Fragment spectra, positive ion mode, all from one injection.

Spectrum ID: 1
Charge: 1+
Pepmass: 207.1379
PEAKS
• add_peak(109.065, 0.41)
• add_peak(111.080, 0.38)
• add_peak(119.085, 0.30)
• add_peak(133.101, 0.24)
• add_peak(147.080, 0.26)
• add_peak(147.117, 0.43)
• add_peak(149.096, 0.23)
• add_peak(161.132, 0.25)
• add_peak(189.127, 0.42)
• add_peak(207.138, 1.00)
Ion formula C13H19O2+; adduct and structure open. Retention time: 7.1 min.
Assigned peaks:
- 109.065 C7H9O+ (loss of C6H10O)
- 111.080 C7H11O+ (loss of C6H8O)
- 119.085 C9H11+ (loss of C4H8O2)
- 133.101 C10H13+ (loss of C3H6O2)
- 147.080 C10H11O+ (loss of C3H8O)
- 147.117 C11H15+ (loss of C2H4O2)
- 149.096 C10H13O+ (loss of C3H6O)
- 161.132 C12H17+ (loss of CH2O2)
- 189.127 C13H17O+ (loss of H2O)
- 207.138 precursor

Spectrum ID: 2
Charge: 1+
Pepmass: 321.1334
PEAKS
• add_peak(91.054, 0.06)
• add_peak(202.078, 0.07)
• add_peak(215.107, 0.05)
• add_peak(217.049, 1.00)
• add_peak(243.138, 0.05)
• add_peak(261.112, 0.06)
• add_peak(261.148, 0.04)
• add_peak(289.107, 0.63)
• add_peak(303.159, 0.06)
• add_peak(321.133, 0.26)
Likely formula C17H20O6 ([M+H]+, ion C17H21O6+). Retention time: 7.1 min.
Assigned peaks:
- 91.054 C7H7+
- 215.107 C14H15O2+
- 217.049 C12H9O4+
- 243.138 C16H19O2+ (loss of CH2O4)
- 261.112 C15H17O4+ (loss of C2H4O2)
- 289.107 C16H17O5+ (loss of CH4O)
- 321.133 precursor

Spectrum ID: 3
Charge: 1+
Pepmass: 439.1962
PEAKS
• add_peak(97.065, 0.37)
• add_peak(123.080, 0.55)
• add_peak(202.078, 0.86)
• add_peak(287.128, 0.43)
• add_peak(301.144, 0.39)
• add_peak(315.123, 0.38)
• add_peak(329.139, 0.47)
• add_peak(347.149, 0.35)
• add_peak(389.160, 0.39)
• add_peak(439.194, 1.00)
Best ion formula, uncertain: C22H31O9+. Retention time: 7.1 min.
Assigned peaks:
- 97.065 C6H9O+
- 287.128 C17H19O4+
- 301.144 C18H21O4+
- 329.139 C19H21O5+
- 347.149 C19H23O6+ (loss of C3H8O3)
- 389.160 C21H25O7+ (loss of CH6O2)
- 439.194 precursor

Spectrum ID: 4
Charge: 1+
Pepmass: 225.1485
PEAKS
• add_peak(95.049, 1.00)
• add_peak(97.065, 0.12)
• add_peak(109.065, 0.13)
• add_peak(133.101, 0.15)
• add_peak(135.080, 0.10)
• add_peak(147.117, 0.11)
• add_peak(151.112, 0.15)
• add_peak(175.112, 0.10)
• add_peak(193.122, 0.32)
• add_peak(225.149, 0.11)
Likely formula C13H20O3 ([M+H]+, ion C13H21O3+). Retention time: 7.1 min.
Assigned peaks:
- 95.049 C6H7O+
- 97.065 C6H9O+
- 109.065 C7H9O+
- 133.101 C10H13+ (loss of C3H8O3)
- 135.080 C9H11O+ (loss of C4H10O2)
- 147.117 C11H15+ (loss of C2H6O3)
- 151.112 C10H15O+ (loss of C3H6O2)
- 175.112 C12H15O+ (loss of CH6O2)
- 193.122 C12H17O2+ (loss of CH4O)
- 225.149 precursor

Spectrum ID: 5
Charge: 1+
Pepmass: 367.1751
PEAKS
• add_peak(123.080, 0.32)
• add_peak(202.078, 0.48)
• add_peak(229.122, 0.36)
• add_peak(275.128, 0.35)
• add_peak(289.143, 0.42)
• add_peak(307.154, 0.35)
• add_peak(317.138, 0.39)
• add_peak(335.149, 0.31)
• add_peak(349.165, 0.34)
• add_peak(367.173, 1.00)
Likely formula C19H26O7 ([M+H]+, ion C19H27O7+). Retention time: 7.1 min.
Assigned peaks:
- 229.122 C15H17O2+
- 275.128 C16H19O4+ (loss of C3H8O3)
- 289.143 C17H21O4+ (loss of C2H6O3)
- 307.154 C17H23O5+ (loss of C2H4O2)
- 317.138 C18H21O5+ (loss of CH6O2)
- 335.149 C18H23O6+ (loss of CH4O)
- 349.165 C19H25O6+ (loss of H2O)
- 367.173 precursor

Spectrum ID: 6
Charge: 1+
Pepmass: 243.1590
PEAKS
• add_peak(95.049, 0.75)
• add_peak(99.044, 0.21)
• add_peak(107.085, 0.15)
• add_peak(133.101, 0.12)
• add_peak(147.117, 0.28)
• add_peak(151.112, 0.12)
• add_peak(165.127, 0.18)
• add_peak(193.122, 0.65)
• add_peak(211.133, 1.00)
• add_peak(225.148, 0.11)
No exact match. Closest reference: Methyl jasmonate, CCC=CCC1C(=O)CCC1CC(=O)OC ([M+H]+ 225.1485), shifted by +18.0106 (+H2O). Ion formula C13H23O4+. The link is tentative. Retention time: 7.1 min.
Assigned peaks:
- 95.049 C6H7O+
- 107.085 C8H11+
- 133.101 C10H13+
- 147.117 C11H15+ (loss of C2H8O4)
- 151.112 C10H15O+ (loss of C3H8O3)
- 165.127 C11H17O+ (loss of C2H6O3)
- 193.122 C12H17O2+ (loss of CH6O2)
- 211.133 C12H19O3+ (loss of CH4O)
- 225.148 C13H21O3+ (loss of H2O)

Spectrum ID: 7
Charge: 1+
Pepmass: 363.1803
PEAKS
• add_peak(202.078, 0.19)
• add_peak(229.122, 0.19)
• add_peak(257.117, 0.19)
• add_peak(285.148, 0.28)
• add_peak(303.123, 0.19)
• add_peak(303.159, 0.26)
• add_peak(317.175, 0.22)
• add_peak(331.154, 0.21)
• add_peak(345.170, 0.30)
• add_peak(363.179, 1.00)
Ion formula C20H27O6+; adduct and structure open. Retention time: 7.2 min.
Assigned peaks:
- 229.122 C15H17O2+
- 257.117 C16H17O3+
- 285.148 C18H21O3+ (loss of C2H6O3)
- 303.123 C17H19O5+ (loss of C3H8O)
- 303.159 C18H23O4+ (loss of C2H4O2)
- 317.175 C19H25O4+ (loss of CH2O2)
- 331.154 C19H23O5+ (loss of CH4O)
- 345.170 C20H25O5+ (loss of H2O)
- 363.179 precursor

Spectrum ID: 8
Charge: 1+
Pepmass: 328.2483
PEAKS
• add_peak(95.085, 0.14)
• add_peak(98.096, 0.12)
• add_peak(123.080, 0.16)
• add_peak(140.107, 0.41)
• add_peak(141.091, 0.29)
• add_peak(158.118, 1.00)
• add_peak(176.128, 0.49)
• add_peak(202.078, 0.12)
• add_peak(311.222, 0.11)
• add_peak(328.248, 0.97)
[M+H]+ of C18H33NO4; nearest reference C1CCCCCC(C)OC(=O)CC(O)C(CC(C)C)NC(=O)C1, or a close isomer. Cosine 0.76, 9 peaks. Retention time: 7.2 min.
Assigned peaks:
- 140.107 C8H14NO+
- 158.118 C8H16NO2+
- 176.128 C8H18NO3+
- 328.248 precursor

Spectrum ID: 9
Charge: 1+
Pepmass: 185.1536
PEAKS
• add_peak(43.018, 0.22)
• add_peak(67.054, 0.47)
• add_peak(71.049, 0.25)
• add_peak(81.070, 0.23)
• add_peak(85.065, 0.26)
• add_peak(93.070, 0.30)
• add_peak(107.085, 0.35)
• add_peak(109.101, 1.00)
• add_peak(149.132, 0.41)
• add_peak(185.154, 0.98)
Likely formula C11H20O2 ([M+H]+, ion C11H21O2+). Retention time: 7.2 min.
Assigned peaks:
- 43.018 C2H3O+
- 67.054 C5H7+
- 71.049 C4H7O+
- 81.070 C6H9+
- 85.065 C5H9O+
- 93.070 C7H9+ (loss of C4H12O2)
- 107.085 C8H11+ (loss of C3H10O2)
- 109.101 C8H13+ (loss of C3H8O2)
- 149.132 C11H17+ (loss of 2 H2O)
- 185.154 precursor

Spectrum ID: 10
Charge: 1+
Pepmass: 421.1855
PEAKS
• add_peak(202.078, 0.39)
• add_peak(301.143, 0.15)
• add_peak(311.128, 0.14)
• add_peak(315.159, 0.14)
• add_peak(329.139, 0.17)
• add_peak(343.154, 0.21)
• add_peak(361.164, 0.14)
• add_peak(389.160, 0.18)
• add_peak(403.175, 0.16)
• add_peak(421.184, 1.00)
Ion formula C22H29O8+; adduct and structure open. Retention time: 7.2 min.
Assigned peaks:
- 301.143 C18H21O4+
- 311.128 C19H19O4+
- 315.159 C19H23O4+
- 329.139 C19H21O5+ (loss of C3H8O3)
- 343.154 C20H23O5+ (loss of C2H6O3)
- 361.164 C20H25O6+ (loss of C2H4O2)
- 389.160 C21H25O7+ (loss of CH4O)
- 403.175 C22H27O7+ (loss of H2O)
- 421.184 precursor

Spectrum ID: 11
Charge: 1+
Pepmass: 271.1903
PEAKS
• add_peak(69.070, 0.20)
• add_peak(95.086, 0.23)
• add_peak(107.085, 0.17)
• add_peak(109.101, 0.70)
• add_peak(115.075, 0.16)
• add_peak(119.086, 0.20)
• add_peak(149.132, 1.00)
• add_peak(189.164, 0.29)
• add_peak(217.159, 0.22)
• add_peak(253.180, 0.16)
Likely formula C15H26O4 ([M+H]+, ion C15H27O4+). Retention time: 7.2 min.
Assigned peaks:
- 69.070 C5H9+
- 95.086 C7H11+
- 107.085 C8H11+
- 109.101 C8H13+
- 115.075 C6H11O2+
- 119.086 C9H11+
- 149.132 C11H17+
- 189.164 C14H21+ (loss of CH6O4)
- 217.159 C15H21O+ (loss of 3 H2O)
- 253.180 C15H25O3+ (loss of H2O)

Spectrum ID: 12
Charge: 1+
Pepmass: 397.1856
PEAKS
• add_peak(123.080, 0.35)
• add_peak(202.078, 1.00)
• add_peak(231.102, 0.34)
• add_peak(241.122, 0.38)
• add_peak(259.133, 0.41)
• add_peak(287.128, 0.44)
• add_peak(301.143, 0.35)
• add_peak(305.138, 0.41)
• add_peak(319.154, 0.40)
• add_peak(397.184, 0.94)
Best ion formula, uncertain: C20H29O8+. Retention time: 7.2 min.
Assigned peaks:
- 231.102 C14H15O3+
- 259.133 C16H19O3+
- 287.128 C17H19O4+
- 301.143 C18H21O4+ (loss of C2H8O4)
- 305.138 C17H21O5+ (loss of C3H8O3)
- 319.154 C18H23O5+ (loss of C2H6O3)
- 397.184 precursor

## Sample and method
Instrument: Orbitrap Exploris 120
Preparation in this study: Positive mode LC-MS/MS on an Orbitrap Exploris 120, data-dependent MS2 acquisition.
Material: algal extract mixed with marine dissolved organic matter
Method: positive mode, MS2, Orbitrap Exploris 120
Study: DOM Interlab LCMS Study - Lab 19
